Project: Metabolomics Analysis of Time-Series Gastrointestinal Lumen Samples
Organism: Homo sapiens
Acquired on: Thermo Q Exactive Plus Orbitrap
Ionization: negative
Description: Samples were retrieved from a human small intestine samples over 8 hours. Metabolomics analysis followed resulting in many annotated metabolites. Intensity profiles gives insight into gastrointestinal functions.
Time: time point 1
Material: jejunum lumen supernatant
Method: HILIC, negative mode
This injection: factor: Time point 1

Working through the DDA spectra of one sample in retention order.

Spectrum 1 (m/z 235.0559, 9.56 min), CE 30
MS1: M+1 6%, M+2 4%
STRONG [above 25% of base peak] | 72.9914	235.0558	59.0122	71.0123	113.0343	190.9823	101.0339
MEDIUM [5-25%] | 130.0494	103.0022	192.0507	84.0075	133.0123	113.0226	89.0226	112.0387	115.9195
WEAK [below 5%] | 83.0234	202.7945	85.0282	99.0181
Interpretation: C7H11N2O7-; most likely C7H12N2O7 as [M-H]-. No structure assigned. Estimated probability 0.98.
Fragment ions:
m/z 235.0558 precursor
m/z 133.0123 C4H5O5- (loss of C3H6N2O2)
m/z 130.0494 C5H8NO3- (loss of C2H3NO4)
m/z 113.0343 C4H5N2O2- (loss of C3H6O5)
m/z 113.0226 C5H5O3- (loss of C2H6N2O4)
m/z 112.0387 C5H6NO2- (loss of C2H5NO5)
m/z 103.0022 C3H3O4- (loss of C4H8N2O3)
m/z 101.0339 C3H5N2O2- (loss of C4H6O5)
m/z 89.0226 C3H5O3- (loss of C4H6N2O4)
m/z 85.0282 C4H5O2- (loss of C3H6N2O5)
m/z 84.0075 C3H2NO2- (loss of C4H9NO5)
m/z 83.0234 C3H3N2O- (loss of C4H8O6)
m/z 72.9914 C2HO3- (loss of C5H10N2O4)
m/z 71.0123 C3H3O2- (loss of C4H8N2O5)
m/z 59.0122 C2H3O2- (loss of C5H8N2O5)
Chance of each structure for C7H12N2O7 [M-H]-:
NC(=O)NC(C=O)C(O)C(O)C(O)C(=O)O (in silico) 0.15
other 0.85

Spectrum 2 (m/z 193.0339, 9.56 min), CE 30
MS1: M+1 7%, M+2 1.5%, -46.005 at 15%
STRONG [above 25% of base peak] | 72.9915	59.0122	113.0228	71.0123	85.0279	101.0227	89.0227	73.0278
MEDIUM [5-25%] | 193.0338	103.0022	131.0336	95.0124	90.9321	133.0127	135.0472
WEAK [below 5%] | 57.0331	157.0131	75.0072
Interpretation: Ion formula C6H9O7-; adduct and structure open. Estimated probability 1.00.
Fragment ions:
m/z 193.0338 precursor
m/z 133.0127 C4H5O5- (loss of C2H4O2)
m/z 131.0336 C5H7O4- (loss of CH2O3)
m/z 113.0228 C5H5O3- (loss of CH4O4)
m/z 103.0022 C3H3O4- (loss of C3H6O3)
m/z 101.0227 C4H5O3- (loss of C2H4O4)
m/z 95.0124 C5H3O2- (loss of CH6O5)
m/z 89.0227 C3H5O3- (loss of C3H4O4)
m/z 85.0279 C4H5O2- (loss of C2H4O5)
m/z 73.0278 C3H5O2- (loss of C3H4O5)
m/z 72.9915 C2HO3- (loss of C4H8O4)
m/z 71.0123 C3H3O2- (loss of C3H6O5)
m/z 59.0122 C2H3O2- (loss of C4H6O5)

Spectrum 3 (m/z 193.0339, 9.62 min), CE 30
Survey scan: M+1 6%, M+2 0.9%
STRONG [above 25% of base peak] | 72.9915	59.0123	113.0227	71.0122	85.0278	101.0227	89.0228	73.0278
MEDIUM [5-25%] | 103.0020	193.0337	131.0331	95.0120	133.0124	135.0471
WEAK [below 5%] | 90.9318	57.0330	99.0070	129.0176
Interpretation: Ion formula C6H9O7-; adduct and structure open. Likely class: Organooxygen compounds. Estimated probability 1.00.
Fragment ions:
m/z 193.0337 precursor
m/z 133.0124 C4H5O5- (loss of C2H4O2)
m/z 131.0331 C5H7O4- (loss of CH2O3)
m/z 113.0227 C5H5O3- (loss of CH4O4)
m/z 103.0020 C3H3O4- (loss of C3H6O3)
m/z 101.0227 C4H5O3- (loss of C2H4O4)
m/z 95.0120 C5H3O2- (loss of CH6O5)
m/z 89.0228 C3H5O3- (loss of C3H4O4)
m/z 85.0278 C4H5O2- (loss of C2H4O5)
m/z 73.0278 C3H5O2- (loss of C3H4O5)
m/z 72.9915 C2HO3- (loss of C4H8O4)
m/z 71.0122 C3H3O2- (loss of C3H6O5)
m/z 59.0123 C2H3O2- (loss of C4H6O5)

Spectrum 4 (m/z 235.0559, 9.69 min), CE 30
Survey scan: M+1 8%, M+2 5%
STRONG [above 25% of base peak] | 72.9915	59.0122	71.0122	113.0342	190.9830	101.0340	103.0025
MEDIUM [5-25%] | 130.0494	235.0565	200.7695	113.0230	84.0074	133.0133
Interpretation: C7H11N2O7-; most likely C7H12N2O7 as [M-H]-. No structure assigned. Estimated probability 0.98.
Fragment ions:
m/z 235.0565 precursor
m/z 133.0133 C4H5O5- (loss of C3H6N2O2)
m/z 130.0494 C5H8NO3- (loss of C2H3NO4)
m/z 113.0342 C4H5N2O2- (loss of C3H6O5)
m/z 113.0230 C5H5O3- (loss of C2H6N2O4)
m/z 103.0025 C3H3O4- (loss of C4H8N2O3)
m/z 101.0340 C3H5N2O2- (loss of C4H6O5)
m/z 84.0074 C3H2NO2- (loss of C4H9NO5)
m/z 72.9915 C2HO3- (loss of C5H10N2O4)
m/z 71.0122 C3H3O2- (loss of C4H8N2O5)
m/z 59.0122 C2H3O2- (loss of C5H8N2O5)
Chance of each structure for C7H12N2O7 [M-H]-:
NC(=O)NC(C=O)C(O)C(O)C(O)C(=O)O (in silico) 0.15
other 0.85

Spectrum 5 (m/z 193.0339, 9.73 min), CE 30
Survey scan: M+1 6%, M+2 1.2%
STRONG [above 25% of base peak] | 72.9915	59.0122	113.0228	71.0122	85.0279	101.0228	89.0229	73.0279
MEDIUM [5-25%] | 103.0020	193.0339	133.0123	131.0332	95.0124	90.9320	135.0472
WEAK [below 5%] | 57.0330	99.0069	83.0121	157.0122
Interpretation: Ion formula C6H9O7-; adduct and structure open. Estimated probability 1.00.
Fragment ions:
m/z 193.0339 precursor
m/z 133.0123 C4H5O5- (loss of C2H4O2)
m/z 131.0332 C5H7O4- (loss of CH2O3)
m/z 113.0228 C5H5O3- (loss of CH4O4)
m/z 103.0020 C3H3O4- (loss of C3H6O3)
m/z 101.0228 C4H5O3- (loss of C2H4O4)
m/z 95.0124 C5H3O2- (loss of CH6O5)
m/z 89.0229 C3H5O3- (loss of C3H4O4)
m/z 85.0279 C4H5O2- (loss of C2H4O5)
m/z 73.0279 C3H5O2- (loss of C3H4O5)
m/z 72.9915 C2HO3- (loss of C4H8O4)
m/z 71.0122 C3H3O2- (loss of C3H6O5)
m/z 59.0122 C2H3O2- (loss of C4H6O5)
m/z 57.0330 C3H5O- (loss of C3H4O6)

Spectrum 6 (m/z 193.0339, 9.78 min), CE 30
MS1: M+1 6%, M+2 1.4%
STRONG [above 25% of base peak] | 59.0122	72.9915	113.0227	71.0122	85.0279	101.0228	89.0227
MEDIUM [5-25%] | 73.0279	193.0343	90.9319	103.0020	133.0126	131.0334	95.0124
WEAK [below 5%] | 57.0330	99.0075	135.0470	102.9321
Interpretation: Ion formula C6H9O7-; adduct and structure open. Estimated probability 1.00.
Fragment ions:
m/z 193.0343 precursor
m/z 133.0126 C4H5O5- (loss of C2H4O2)
m/z 131.0334 C5H7O4- (loss of CH2O3)
m/z 113.0227 C5H5O3- (loss of CH4O4)
m/z 103.0020 C3H3O4- (loss of C3H6O3)
m/z 101.0228 C4H5O3- (loss of C2H4O4)
m/z 95.0124 C5H3O2- (loss of CH6O5)
m/z 89.0227 C3H5O3- (loss of C3H4O4)
m/z 85.0279 C4H5O2- (loss of C2H4O5)
m/z 73.0279 C3H5O2- (loss of C3H4O5)
m/z 72.9915 C2HO3- (loss of C4H8O4)
m/z 71.0122 C3H3O2- (loss of C3H6O5)
m/z 59.0122 C2H3O2- (loss of C4H6O5)

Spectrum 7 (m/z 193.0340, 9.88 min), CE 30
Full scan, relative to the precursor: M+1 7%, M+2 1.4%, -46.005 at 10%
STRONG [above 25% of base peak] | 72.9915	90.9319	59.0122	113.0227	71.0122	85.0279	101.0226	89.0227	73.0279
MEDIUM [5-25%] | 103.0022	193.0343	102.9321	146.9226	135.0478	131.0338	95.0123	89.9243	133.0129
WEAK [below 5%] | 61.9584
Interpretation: Ion formula C6H9O7-; adduct and structure open. Estimated probability 1.00.
Fragment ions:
m/z 193.0343 precursor
m/z 133.0129 C4H5O5- (loss of C2H4O2)
m/z 131.0338 C5H7O4- (loss of CH2O3)
m/z 113.0227 C5H5O3- (loss of CH4O4)
m/z 103.0022 C3H3O4- (loss of C3H6O3)
m/z 101.0226 C4H5O3- (loss of C2H4O4)
m/z 95.0123 C5H3O2- (loss of CH6O5)
m/z 89.0227 C3H5O3- (loss of C3H4O4)
m/z 85.0279 C4H5O2- (loss of C2H4O5)
m/z 73.0279 C3H5O2- (loss of C3H4O5)
m/z 72.9915 C2HO3- (loss of C4H8O4)
m/z 71.0122 C3H3O2- (loss of C3H6O5)
m/z 59.0122 C2H3O2- (loss of C4H6O5)

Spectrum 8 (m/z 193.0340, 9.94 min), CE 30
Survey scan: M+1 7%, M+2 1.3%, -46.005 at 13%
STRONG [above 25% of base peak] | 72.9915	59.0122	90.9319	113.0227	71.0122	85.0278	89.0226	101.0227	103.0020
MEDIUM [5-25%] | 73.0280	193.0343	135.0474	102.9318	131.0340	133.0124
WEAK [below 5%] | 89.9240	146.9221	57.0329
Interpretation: Ion formula C6H9O7-; adduct and structure open. Likely class: Organooxygen compounds. Estimated probability 1.00.
Fragment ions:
m/z 193.0343 precursor
m/z 133.0124 C4H5O5- (loss of C2H4O2)
m/z 131.0340 C5H7O4- (loss of CH2O3)
m/z 113.0227 C5H5O3- (loss of CH4O4)
m/z 103.0020 C3H3O4- (loss of C3H6O3)
m/z 101.0227 C4H5O3- (loss of C2H4O4)
m/z 89.0226 C3H5O3- (loss of C3H4O4)
m/z 85.0278 C4H5O2- (loss of C2H4O5)
m/z 73.0280 C3H5O2- (loss of C3H4O5)
m/z 72.9915 C2HO3- (loss of C4H8O4)
m/z 71.0122 C3H3O2- (loss of C3H6O5)
m/z 59.0122 C2H3O2- (loss of C4H6O5)

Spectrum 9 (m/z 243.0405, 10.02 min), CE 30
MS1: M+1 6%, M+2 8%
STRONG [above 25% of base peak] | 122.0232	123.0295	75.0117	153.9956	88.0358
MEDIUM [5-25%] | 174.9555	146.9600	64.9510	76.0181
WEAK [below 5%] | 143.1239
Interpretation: Unassigned.

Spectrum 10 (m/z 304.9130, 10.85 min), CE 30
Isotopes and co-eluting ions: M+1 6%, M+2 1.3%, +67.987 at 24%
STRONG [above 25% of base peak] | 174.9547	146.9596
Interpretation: No confident match or formula.

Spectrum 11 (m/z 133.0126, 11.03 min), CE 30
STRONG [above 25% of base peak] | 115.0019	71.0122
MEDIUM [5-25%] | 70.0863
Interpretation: Ion formula C4H5O5-; adduct and structure open. Estimated probability 0.92.
Fragment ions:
m/z 115.0019 C4H3O4- (loss of H2O)
m/z 71.0122 C3H3O2- (loss of CH2O3)
